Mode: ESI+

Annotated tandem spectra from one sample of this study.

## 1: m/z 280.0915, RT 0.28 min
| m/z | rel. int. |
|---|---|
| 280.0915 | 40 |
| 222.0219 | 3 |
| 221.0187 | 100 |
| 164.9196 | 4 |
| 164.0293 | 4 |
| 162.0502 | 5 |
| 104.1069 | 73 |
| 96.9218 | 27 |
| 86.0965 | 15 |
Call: Best structure, with high confidence: Glycero-3-phosphocholine, C[N+](C)(C)CCOP(=O)([O-])OCC(O)CO (C8H20NO6P, [M+Na]+). Likely class: Glycerophospholipids.
Ranked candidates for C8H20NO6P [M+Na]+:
Glycero-3-phosphocholine, C[N+](C)(C)CCOP(=O)([O-])OCC(O)CO 0.96
not listed 0.04
Peak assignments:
280.0915: C8H20NNaO6P+ (precursor)
221.0187: C5H11NaO6P+ from *CCOP(=O)([O-])OCC(O)CO
104.1069: C5H14NO+ choline
86.0965: C5H12N+

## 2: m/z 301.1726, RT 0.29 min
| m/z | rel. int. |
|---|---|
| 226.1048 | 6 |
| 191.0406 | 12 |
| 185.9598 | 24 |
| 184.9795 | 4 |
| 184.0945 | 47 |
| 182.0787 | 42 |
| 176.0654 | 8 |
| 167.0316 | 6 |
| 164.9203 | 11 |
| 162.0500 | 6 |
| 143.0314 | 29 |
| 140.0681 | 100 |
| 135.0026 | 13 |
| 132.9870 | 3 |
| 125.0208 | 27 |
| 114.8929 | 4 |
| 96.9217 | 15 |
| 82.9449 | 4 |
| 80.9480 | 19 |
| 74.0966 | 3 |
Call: Unassigned.

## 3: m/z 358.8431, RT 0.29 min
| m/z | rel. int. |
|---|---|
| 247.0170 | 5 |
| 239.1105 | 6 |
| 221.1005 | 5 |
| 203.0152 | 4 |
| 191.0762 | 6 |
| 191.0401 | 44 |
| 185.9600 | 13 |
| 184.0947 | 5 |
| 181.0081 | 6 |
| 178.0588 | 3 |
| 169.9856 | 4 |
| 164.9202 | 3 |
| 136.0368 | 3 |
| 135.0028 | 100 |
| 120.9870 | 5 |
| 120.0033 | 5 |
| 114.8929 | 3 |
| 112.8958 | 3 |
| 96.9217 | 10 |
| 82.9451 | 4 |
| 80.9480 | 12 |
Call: Unknown.

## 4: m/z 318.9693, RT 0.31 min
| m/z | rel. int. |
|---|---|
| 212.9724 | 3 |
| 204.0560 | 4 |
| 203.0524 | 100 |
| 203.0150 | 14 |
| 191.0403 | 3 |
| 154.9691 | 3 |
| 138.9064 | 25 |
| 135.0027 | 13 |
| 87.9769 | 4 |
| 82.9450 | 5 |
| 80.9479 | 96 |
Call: No confident match or formula.

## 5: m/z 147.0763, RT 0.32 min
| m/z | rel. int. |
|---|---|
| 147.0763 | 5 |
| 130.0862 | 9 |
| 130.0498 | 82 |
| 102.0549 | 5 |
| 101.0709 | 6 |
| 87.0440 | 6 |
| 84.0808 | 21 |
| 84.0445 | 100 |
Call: Level 2: Glutamine | C5H10N2O3 | [M+H]+ | NC(=O)CCC(N)C(=O)O. Compound class: Organic acids and derivatives / Carboxylic acids and derivatives.
Peak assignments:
147.0763: C5H11N2O3+ (precursor)
130.0498: C5H8NO3+ (NH3 lost)
102.0549: C4H8NO2+ (CH3NO lost)
101.0709: C4H9N2O+ (CH2O2 lost)
84.0445: C4H6NO+ (CH5NO2 lost)
